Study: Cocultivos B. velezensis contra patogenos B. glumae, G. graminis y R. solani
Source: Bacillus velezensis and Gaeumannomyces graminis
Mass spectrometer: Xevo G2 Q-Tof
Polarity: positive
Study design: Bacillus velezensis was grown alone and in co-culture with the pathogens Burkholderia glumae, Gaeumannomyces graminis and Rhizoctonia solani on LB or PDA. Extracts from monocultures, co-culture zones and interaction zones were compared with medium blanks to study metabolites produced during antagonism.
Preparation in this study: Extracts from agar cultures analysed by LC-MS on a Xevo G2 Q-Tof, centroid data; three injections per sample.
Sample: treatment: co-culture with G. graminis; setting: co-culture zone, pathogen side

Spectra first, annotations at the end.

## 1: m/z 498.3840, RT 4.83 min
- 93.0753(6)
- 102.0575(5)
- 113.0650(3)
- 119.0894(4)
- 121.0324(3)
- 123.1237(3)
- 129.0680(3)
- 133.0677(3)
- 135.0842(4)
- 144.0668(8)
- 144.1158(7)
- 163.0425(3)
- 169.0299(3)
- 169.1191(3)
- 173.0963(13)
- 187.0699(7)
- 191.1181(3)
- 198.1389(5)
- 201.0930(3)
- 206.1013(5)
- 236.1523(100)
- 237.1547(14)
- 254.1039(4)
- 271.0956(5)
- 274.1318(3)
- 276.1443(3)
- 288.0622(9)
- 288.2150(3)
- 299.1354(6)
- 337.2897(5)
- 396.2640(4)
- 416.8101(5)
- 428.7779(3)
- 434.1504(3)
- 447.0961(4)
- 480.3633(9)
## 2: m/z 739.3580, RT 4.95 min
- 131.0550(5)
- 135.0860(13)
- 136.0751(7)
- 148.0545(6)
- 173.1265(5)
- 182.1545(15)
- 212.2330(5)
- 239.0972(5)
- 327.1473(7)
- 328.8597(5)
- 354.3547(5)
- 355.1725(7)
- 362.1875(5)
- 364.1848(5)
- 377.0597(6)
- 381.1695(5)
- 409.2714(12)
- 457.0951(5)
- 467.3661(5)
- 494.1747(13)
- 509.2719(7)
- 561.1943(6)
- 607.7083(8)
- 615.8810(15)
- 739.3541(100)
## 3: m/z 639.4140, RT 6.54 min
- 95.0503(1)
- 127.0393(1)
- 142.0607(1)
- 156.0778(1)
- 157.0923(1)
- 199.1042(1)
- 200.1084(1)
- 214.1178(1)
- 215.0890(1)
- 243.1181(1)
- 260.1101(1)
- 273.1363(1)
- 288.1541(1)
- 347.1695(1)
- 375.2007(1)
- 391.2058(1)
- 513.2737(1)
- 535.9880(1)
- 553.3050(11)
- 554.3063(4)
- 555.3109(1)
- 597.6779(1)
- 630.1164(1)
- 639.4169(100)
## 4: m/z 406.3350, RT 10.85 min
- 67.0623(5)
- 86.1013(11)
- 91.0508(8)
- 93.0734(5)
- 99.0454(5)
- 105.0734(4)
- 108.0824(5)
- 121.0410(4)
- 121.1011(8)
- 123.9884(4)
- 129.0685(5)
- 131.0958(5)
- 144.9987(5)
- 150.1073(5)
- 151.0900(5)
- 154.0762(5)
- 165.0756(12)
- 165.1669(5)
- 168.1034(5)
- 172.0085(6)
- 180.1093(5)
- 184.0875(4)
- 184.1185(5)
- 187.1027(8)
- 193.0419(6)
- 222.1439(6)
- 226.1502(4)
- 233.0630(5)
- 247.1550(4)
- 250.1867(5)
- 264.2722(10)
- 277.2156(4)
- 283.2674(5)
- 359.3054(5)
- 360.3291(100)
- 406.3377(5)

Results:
1 (498.3840): [M+H]+ of LDGTS 18:2, C28H51NO6 (rule-based lipid annotation).
Assigned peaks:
173.0963 C12H13O+
144.0668 C6H10NO3+
2 (739.3580): Ion C40H45F2N8O4+; neutral C40H44F2N8O4, RDBE 22; structure open.
Assigned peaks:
739.3541 C40H45F2N8O4+ precursor
494.1747 C27H21FN7O2+
457.0951 C22H12FN7O4+•
239.0972 C7H13F2N4O3+
3 (639.4140): Ion formula C35H59O10+; adduct and structure open. Confidence 0.96.
Assigned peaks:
639.4169 C35H59O10+ precursor
553.3050 C29H45O10+
513.2737 C26H41O10+
273.1363 C13H21O6+
243.1181 C19H15+
127.0393 C6H7O3+
95.0503 C6H7O+
Chance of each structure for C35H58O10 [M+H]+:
CCCCCCC1C(=O)OC(C)C(O)C=CC=CC=CC=CC=C(C)C(O)CC(O)CC(O)CC(O)CC(O)CC(O)CC1O 10%
not listed 90%
4 (406.3350): Ion formula C25H44NO3+; adduct and structure open. Confidence 0.98.
Assigned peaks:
406.3377 C25H44NO3+ precursor
360.3291 C24H42NO+
168.1034 C9H14NO2+
121.1011 C9H13+
108.0824 C7H10N+
99.0454 C5H7O2+
